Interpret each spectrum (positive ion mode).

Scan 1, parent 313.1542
109.052 287 C6H7NO+•
110.060 335 C6H8NO+
111.064 272
120.045 290 C7H6NO+ loss of C11H15NO2
120.080 408 C8H10N+ loss of C10H11NO3
122.096 899 C8H12N+ loss of C10H9NO3
130.064 228 C9H8N+ loss of C9H13NO3
136.039 855 C7H6NO2+ loss of C11H15NO
138.091 999 C8H12NO+ loss of C10H9NO2
148.076 760 C9H10NO+ loss of C9H11NO2
Interpretation: Tentative: Hostavin VSU P (C18H20N2O3, [M+H]+), CCOc1ccccc1NC(=O)C(=O)Nc1ccccc1CC, or a close isomer. Elutes at 1176 s.

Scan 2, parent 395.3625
180.173 37 C12H22N+
197.201 768 C12H25N2+ loss of C12H22O2
198.184 49 C12H24NO+ loss of C12H23NO
198.203 137
377.352 620 C24H45N2O+ loss of H2O
378.354 147
395.362 999 C24H47N2O2+ precursor
Interpretation: Best ion formula, uncertain: C24H47N2O2+. Elutes at 1125 s.

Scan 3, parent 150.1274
67.053 799 C5H7+ loss of C5H9N
68.982 331
69.069 108
70.978 157
77.038 146 C6H5+ loss of C4H11N
94.035 369
121.088 999 C8H11N+•
121.131 55
133.903 58
150.127 695 C10H16N+ precursor
Interpretation: Ion formula C10H16N+; adduct and structure open. Elutes at 1190 s.

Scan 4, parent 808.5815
86.095 129
184.073 999 C5H15NO4P+
226.953 117
475.860 63
623.416 71
626.497 62
646.033 49
683.656 40
766.087 47
808.580 760 C46H83NO8P+ precursor
Interpretation: phosphatidylcholine; PC 38:5; C46H82NO8P; [M+H]+. Elutes at 1369 s.

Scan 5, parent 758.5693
131.105 73 C7H15O2+
146.979 51
167.030 58
184.073 999 C5H15NO4P+
303.197 69
445.270 55 C23H42O6P+
749.679 43
750.179 79
750.464 73
758.570 376 C42H81NO8P+ precursor
Interpretation: [M+H]+ of PC 34:2, C42H80NO8P. Elutes at 1350 s.

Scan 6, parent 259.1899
83.049 93 C5H7O+ loss of C9H20O3
84.052 57
85.053 57
101.060 999 C5H9O2+ loss of C9H18O2
111.044 986 C6H7O2+ loss of C8H20O2
112.045 80
129.054 329 C6H9O3+ loss of C8H18O
130.056 63
131.087 99
185.117 55 C10H17O3+ loss of C4H10O
Interpretation: Ion C14H27O4+, likely [M+H]+ of C14H26O4; structure open. Class: Fatty Acyls. Elutes at 1163 s.
Candidates for C14H26O4 [M+H]+, with the chance of each: 0.25 Diisobutyl adipate, CC(C)COC(=O)CCCCC(=O)OCC(C)C | 0.14 dibutyladipate, CCCCOC(=O)CCCCC(=O)OCCCC | 0.61 something else

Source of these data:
Sample origin: Homo sapiens
Acquired on: 6540 Q-TOF LC/MS
Treatment: anti-CD3/CD28 antibodies
Time: 16 h
Material: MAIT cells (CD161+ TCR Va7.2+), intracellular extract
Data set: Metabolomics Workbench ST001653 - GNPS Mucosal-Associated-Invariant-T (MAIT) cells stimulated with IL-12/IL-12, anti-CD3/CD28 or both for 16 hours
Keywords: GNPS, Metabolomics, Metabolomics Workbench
